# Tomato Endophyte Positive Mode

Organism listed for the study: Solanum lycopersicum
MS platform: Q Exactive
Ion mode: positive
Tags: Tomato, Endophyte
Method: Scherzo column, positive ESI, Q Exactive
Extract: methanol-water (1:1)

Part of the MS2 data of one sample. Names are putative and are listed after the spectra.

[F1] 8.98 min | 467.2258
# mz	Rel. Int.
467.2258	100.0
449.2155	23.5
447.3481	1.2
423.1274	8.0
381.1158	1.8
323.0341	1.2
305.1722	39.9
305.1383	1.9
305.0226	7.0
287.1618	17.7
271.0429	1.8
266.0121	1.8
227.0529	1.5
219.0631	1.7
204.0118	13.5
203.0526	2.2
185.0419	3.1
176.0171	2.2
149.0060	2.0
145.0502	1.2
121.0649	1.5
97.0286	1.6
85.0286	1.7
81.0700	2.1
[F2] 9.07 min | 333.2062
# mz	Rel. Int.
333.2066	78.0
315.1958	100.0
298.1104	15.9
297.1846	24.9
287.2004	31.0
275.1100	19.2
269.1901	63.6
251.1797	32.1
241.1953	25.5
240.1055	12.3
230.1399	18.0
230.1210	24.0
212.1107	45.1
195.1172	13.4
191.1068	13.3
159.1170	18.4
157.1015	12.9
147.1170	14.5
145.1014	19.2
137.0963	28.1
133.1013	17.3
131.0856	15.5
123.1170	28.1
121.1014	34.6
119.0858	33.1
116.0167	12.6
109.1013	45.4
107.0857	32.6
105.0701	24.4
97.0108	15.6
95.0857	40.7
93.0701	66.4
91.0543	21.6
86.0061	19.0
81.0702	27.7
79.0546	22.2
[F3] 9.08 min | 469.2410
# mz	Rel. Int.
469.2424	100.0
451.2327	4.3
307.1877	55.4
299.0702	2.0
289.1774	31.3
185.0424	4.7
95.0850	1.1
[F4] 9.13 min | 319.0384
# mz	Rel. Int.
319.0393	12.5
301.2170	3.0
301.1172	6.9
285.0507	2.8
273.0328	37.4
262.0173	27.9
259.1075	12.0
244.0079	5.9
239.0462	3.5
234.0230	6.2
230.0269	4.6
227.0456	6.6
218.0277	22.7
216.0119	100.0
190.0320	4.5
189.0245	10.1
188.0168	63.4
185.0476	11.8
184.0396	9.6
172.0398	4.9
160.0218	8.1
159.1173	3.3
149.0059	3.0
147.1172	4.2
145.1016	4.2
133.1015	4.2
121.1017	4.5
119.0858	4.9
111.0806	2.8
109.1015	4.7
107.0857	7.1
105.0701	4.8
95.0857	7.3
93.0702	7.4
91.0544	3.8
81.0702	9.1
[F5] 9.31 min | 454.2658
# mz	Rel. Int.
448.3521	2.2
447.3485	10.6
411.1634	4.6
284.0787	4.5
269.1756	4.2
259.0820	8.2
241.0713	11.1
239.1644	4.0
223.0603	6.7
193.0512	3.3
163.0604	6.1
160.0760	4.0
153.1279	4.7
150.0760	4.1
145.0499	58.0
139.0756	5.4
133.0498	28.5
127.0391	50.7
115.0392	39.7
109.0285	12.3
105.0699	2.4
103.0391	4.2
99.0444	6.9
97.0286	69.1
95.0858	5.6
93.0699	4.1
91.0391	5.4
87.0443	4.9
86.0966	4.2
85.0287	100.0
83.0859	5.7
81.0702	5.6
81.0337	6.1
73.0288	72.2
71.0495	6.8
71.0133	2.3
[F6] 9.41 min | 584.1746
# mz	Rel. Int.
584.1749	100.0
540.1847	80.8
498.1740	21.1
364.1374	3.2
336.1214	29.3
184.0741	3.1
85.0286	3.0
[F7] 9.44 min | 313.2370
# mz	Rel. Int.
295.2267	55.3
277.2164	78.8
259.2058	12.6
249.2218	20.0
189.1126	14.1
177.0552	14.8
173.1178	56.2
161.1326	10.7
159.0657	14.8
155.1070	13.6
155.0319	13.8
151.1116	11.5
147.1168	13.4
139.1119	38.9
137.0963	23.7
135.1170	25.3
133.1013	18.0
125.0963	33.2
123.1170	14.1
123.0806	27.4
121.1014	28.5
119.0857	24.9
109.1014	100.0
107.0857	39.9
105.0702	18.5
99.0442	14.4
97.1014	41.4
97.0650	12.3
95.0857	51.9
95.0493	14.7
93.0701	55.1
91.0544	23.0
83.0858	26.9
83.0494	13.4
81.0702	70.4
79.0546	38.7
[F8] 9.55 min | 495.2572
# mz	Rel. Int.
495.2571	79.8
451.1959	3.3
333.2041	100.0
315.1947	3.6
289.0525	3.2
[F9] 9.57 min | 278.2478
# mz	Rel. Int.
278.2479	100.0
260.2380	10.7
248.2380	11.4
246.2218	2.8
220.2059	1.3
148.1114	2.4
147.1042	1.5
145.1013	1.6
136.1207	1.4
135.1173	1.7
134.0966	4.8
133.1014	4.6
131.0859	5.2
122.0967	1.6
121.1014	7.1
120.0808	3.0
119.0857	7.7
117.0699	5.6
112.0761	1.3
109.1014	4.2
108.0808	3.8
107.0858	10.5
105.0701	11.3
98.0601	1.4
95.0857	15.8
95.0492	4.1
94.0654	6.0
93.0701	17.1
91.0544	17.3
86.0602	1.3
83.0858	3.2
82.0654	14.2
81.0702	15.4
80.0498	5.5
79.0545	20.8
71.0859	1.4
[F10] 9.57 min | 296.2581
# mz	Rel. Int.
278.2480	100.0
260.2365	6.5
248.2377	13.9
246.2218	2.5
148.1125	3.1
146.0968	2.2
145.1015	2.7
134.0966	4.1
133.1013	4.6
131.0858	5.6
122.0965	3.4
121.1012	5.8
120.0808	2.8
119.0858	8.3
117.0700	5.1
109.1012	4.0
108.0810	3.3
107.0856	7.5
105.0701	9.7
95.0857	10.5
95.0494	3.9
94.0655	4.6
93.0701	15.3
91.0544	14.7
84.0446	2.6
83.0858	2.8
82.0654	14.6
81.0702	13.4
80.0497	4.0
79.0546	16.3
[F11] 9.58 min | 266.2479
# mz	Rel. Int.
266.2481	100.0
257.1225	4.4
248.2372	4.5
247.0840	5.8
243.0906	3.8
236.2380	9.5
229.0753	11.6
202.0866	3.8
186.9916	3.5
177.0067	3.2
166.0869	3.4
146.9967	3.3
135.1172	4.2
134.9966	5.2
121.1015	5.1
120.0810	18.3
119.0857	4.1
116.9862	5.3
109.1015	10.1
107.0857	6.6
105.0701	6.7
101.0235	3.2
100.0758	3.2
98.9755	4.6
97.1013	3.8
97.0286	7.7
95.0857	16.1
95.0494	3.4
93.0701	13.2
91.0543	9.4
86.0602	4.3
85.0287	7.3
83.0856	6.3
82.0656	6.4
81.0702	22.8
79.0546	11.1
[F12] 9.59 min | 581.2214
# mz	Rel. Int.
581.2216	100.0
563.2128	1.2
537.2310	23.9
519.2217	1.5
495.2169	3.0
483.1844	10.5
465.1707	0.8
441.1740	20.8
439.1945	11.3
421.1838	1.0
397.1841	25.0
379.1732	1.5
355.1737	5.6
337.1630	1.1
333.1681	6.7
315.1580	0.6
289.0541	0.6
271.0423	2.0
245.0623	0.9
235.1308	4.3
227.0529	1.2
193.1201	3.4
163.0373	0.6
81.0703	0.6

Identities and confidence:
F1 (467.2258): Likely formula C22H36O9 ([M+Na]+, ion C22H36NaO9+). Confidence 0.97.
Assigned peaks: 467.2258 C22H36NaO9+ (precursor) | 449.2155 C22H34NaO8+ (H2O lost) | 381.1158 C16H22NaO9+ (C6H14 lost) | 305.1722 C16H26NaO4+ (C6H10O5 lost) | 287.1618 C16H24NaO3+ (C6H12O6 lost) | 271.0429 C9H12NaO8+ (C13H24O lost) | 219.0631 C10H12NaO4+ | 203.0526 C6H12NaO6+ | 185.0419 C6H10NaO5+ | 149.0060 C2H6NaO6+ | 97.0286 C5H5O2+ | 85.0286 C4H5O2+ | 81.0700 C6H9+
F2 (333.2062): Ion formula C20H29O4+; adduct and structure open.
Assigned peaks: 333.2066 C20H29O4+ (precursor) | 315.1958 C20H27O3+ (H2O lost) | 297.1846 C20H25O2+ (2 H2O lost) | 287.2004 C19H27O2+ (CH2O2 lost) | 269.1901 C19H25O+ (CH2O2 + H2O lost) | 251.1797 C19H23+ (CH6O4 lost) | 241.1953 C18H25+ (C2H4O4 lost) | 191.1068 C12H15O2+ (C8H14O2 lost) | 159.1170 C12H15+ (C8H14O4 lost) | 157.1015 C12H13+ (C8H16O4 lost) | 147.1170 C11H15+ (C9H14O4 lost) | 145.1014 C11H13+ (C9H16O4 lost) | 137.0963 C9H13O+ (C11H16O3 lost) | 133.1013 C10H13+ | 131.0856 C10H11+ | 123.1170 C9H15+ | 121.1014 C9H13+ | 119.0858 C9H11+ | 109.1013 C8H13+ | 107.0857 C8H11+ | 105.0701 C8H9+ | 95.0857 C7H11+ | 93.0701 C7H9+ | 91.0543 C7H7+ | 81.0702 C6H9+ | 79.0546 C6H7+
F3 (469.2410): Likely formula C22H38O9 ([M+Na]+, ion C22H38NaO9+).
Assigned peaks: 469.2424 C22H38NaO9+ (precursor) | 451.2327 C22H36NaO8+ (H2O lost) | 307.1877 C16H28NaO4+ (C6H10O5 lost) | 289.1774 C16H26NaO3+ (C6H12O6 lost) | 185.0424 C6H10NaO5+
F4 (319.0384): Likely formula C14H10N2O5S ([M+H]+, ion C14H11N2O5S+). Class: Carboxylic acids and derivatives.
Assigned peaks: 319.0393 C14H11N2O5S+ (precursor) | 273.0328 C13H9N2O3S+ (CH2O2 lost) | 262.0173 C12H8NO4S+ (C2H3NO lost) | 234.0230 C11H8NO3S+ (C3H3NO2 lost) | 230.0269 C12H8NO2S+ (C2H3NO3 lost) | 227.0456 C12H7N2O3+ (C2H4O2S lost) | 218.0277 C11H8NO2S+ (C3H3NO3 lost) | 216.0119 C11H6NO2S+ (C3H5NO3 lost) | 190.0320 C10H8NOS+ (C4H3NO4 lost) | 189.0245 C10H7NOS+• | 188.0168 C10H6NOS+ (C4H5NO4 lost) | 185.0476 C11H7NO2+• | 184.0396 C11H6NO2+ (C3H5NO3S lost) | 172.0398 C10H6NO2+ (C4H5NO3S lost) | 160.0218 C9H6NS+ (C5H5NO5 lost)
F5 (454.2658): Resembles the [M+NH4]+ spectrum of 2-octoxy-6-[[(2S,3R,4S,5R)-3,4,5-trihydroxyoxan-2-yl]oxymethyl]oxane-3,4,5-triol (CCCCCCCCOC1OC(COC2OCC(O)C(O)C2O)C(O)C(O)C1O, m/z 442.2647); the precursor differs by +C. Formula C20H36O10, [M+NH4]+. Treat the relationship as a lead only.
Assigned peaks: 241.0713 C11H13O6+ | 239.1644 C14H23O3+ | 223.0603 C11H11O5+ | 163.0604 C6H11O5+ | 145.0499 C6H9O4+ | 133.0498 C5H9O4+ | 127.0391 C6H7O3+ | 115.0392 C5H7O3+ | 109.0285 C6H5O2+ | 103.0391 C4H7O3+ | 99.0444 C5H7O2+ | 97.0286 C5H5O2+ | 91.0391 C3H7O3+ | 87.0443 C4H7O2+ | 85.0287 C4H5O2+ | 81.0337 C5H5O+ | 73.0288 C3H5O2+ | 71.0495 C4H7O+ | 71.0133 C3H3O2+
F6 (584.1746): Likely formula C27H31NO12 ([M+Na]+, ion C27H31NNaO12+). Confidence 0.95.
Candidates for C27H31NO12 [M+Na]+, with the chance of each: COc1cc(C=CC(=O)NCCc2ccc(O)cc2)ccc1OC1OC(COC(=O)CC(=O)O)C(O)C(O)C1O (in silico) (0.11) | COc1cc(C=CC(=O)NCCc2ccc(OC3OC(COC(=O)CC(=O)O)C(O)C(O)C3O)cc2)ccc1O (in silico) (0.06) | none of these (0.83)
Assigned peaks: 584.1749 C27H31NNaO12+ (precursor) | 540.1847 C26H31NNaO10+ (CO2 lost) | 498.1740 C24H29NNaO9+ (C3H2O3 lost) | 364.1374 C16H23NNaO7+ | 336.1214 C18H19NNaO4+
F7 (313.2370): Ion formula C18H33O4+; adduct and structure open. Confidence 1.00.
Assigned peaks: 295.2267 C18H31O3+ (H2O lost) | 277.2164 C18H29O2+ (2 H2O lost) | 259.2058 C18H27O+ (3 H2O lost) | 249.2218 C17H29O+ (CH2O2 + H2O lost) | 189.1126 C9H17O4+ (C9H16 lost) | 173.1178 C9H17O3+ (C9H16O lost) | 161.1326 C12H17+ (C6H16O4 lost) | 159.0657 C7H11O4+ (C11H22 lost) | 155.1070 C9H15O2+ (C9H18O2 lost) | 151.1116 C10H15O+ (C8H18O3 lost) | 147.1168 C11H15+ (C7H18O4 lost) | 139.1119 C9H15O+ (C9H18O3 lost) | 137.0963 C9H13O+ (C9H20O3 lost) | 135.1170 C10H15+ (C8H18O4 lost) | 133.1013 C10H13+ (C8H20O4 lost) | 125.0963 C8H13O+ (C10H20O3 lost) | 123.1170 C9H15+ (C9H18O4 lost) | 123.0806 C8H11O+ (C10H22O3 lost) | 121.1014 C9H13+ (C9H20O4 lost) | 119.0857 C9H11+ (C9H22O4 lost) | 109.1014 C8H13+ | 107.0857 C8H11+ | 105.0702 C8H9+ | 99.0442 C5H7O2+ | 97.1014 C7H13+ | 97.0650 C6H9O+ | 95.0857 C7H11+ | 95.0493 C6H7O+ | 93.0701 C7H9+ | 91.0544 C7H7+ | 83.0858 C6H11+ | 83.0494 C5H7O+ | 81.0702 C6H9+ | 79.0546 C6H7+
F8 (495.2572): Likely formula C24H40O9 ([M+Na]+, ion C24H40NaO9+). Confidence 0.99.
Assigned peaks: 495.2571 C24H40NaO9+ (precursor) | 333.2041 C18H30NaO4+ (C6H10O5 lost)
F9 (278.2478): Ion formula probably C18H32NO+. Co-elutes with F10, which gives this ion as a fragment: possibly formed in the source.
Assigned peaks: 278.2479 C18H32NO+ (precursor) | 260.2380 C18H30N+ (H2O lost) | 248.2380 C17H30N+ (CH2O lost) | 246.2218 C17H28N+ (CH4O lost) | 220.2059 C15H26N+ (C3H6O lost) | 148.1114 C10H14N+ (C8H18O lost) | 145.1013 C11H13+ (C7H19NO lost) | 135.1173 C10H15+ (C8H17NO lost) | 134.0966 C9H12N+ (C9H20O lost) | 133.1014 C10H13+ (C8H19NO lost) | 131.0859 C10H11+ (C8H21NO lost) | 122.0967 C8H12N+ (C10H20O lost) | 121.1014 C9H13+ (C9H19NO lost) | 120.0808 C8H10N+ (C10H22O lost) | 119.0857 C9H11+ (C9H21NO lost) | 117.0699 C9H9+ (C9H23NO lost) | 112.0761 C6H10NO+ (C12H22 lost) | 109.1014 C8H13+ (C10H19NO lost) | 108.0808 C7H10N+ (C11H22O lost) | 107.0858 C8H11+ (C10H21NO lost) | 105.0701 C8H9+ (C10H23NO lost) | 98.0601 C5H8NO+ (C13H24 lost) | 95.0857 C7H11+ (C11H21NO lost) | 95.0492 C6H7O+ (C12H25N lost) | 94.0654 C6H8N+ (C12H24O lost) | 93.0701 C7H9+ (C11H23NO lost) | 91.0544 C7H7+ (C11H25NO lost) | 86.0602 C4H8NO+ (C14H24 lost) | 83.0858 C6H11+ (C12H21NO lost) | 82.0654 C5H8N+ (C13H24O lost) | 81.0702 C6H9+ (C12H23NO lost) | 80.0498 C5H6N+ (C13H26O lost) | 79.0545 C6H7+ (C12H25NO lost) | 71.0859 C5H11+
F10 (296.2581): Ion formula C18H34NO2+; adduct and structure open.
Assigned peaks: 278.2480 C18H32NO+ (H2O lost) | 260.2365 C18H30N+ (2 H2O lost) | 248.2377 C17H30N+ (CH4O2 lost) | 134.0966 C9H12N+ (C9H22O2 lost) | 133.1013 C10H13+ (C8H21NO2 lost) | 131.0858 C10H11+ (C8H23NO2 lost) | 121.1012 C9H13+ (C9H21NO2 lost) | 119.0858 C9H11+ (C9H23NO2 lost) | 117.0700 C9H9+ (C9H25NO2 lost) | 107.0856 C8H11+ (C10H23NO2 lost) | 105.0701 C8H9+ (C10H25NO2 lost) | 95.0857 C7H11+ | 94.0655 C6H8N+ | 93.0701 C7H9+ | 91.0544 C7H7+ | 82.0654 C5H8N+ | 81.0702 C6H9+ | 79.0546 C6H7+
F11 (266.2479): Ion formula C17H32NO+; adduct and structure open. Confidence 0.98.
Assigned peaks: 266.2481 C17H32NO+ (precursor) | 248.2372 C17H30N+ (H2O lost) | 236.2380 C16H30N+ (CH2O lost) | 135.1172 C10H15+ (C7H17NO lost) | 121.1015 C9H13+ (C8H19NO lost) | 120.0810 C8H10N+ (C9H22O lost) | 119.0857 C9H11+ (C8H21NO lost) | 109.1015 C8H13+ (C9H19NO lost) | 107.0857 C8H11+ (C9H21NO lost) | 105.0701 C8H9+ (C9H23NO lost) | 100.0758 C5H10NO+ (C12H22 lost) | 97.1013 C7H13+ (C10H19NO lost) | 95.0857 C7H11+ (C10H21NO lost) | 95.0494 C6H7O+ (C11H25N lost) | 93.0701 C7H9+ (C10H23NO lost) | 91.0543 C7H7+ (C10H25NO lost) | 86.0602 C4H8NO+ (C13H24 lost) | 83.0856 C6H11+ (C11H21NO lost) | 82.0656 C5H8N+ (C12H24O lost) | 81.0702 C6H9+ (C11H23NO lost) | 79.0546 C6H7+ (C11H25NO lost)
F12 (581.2214): Likely formula C26H38O13 ([M+Na]+, ion C26H38NaO13+).
Assigned peaks: 581.2216 C26H38NaO13+ (precursor) | 563.2128 C26H36NaO12+ (H2O lost) | 537.2310 C25H38NaO11+ (CO2 lost) | 519.2217 C25H36NaO10+ (CH2O3 lost) | 483.1844 C21H32NaO11+ (C5H6O2 lost) | 441.1740 C19H30NaO10+ (C7H8O3 lost) | 439.1945 C20H32NaO9+ (C6H6O4 lost) | 421.1838 C20H30NaO8+ (C6H8O5 lost) | 397.1841 C18H30NaO8+ (C8H8O5 lost) | 379.1732 C18H28NaO7+ | 355.1737 C16H28NaO7+ | 337.1630 C16H26NaO6+ | 333.1681 C17H26NaO5+ | 271.0423 C9H12NaO8+ | 235.1308 C12H20NaO3+ | 227.0529 C8H12NaO6+ | 193.1201 C10H18NaO2+
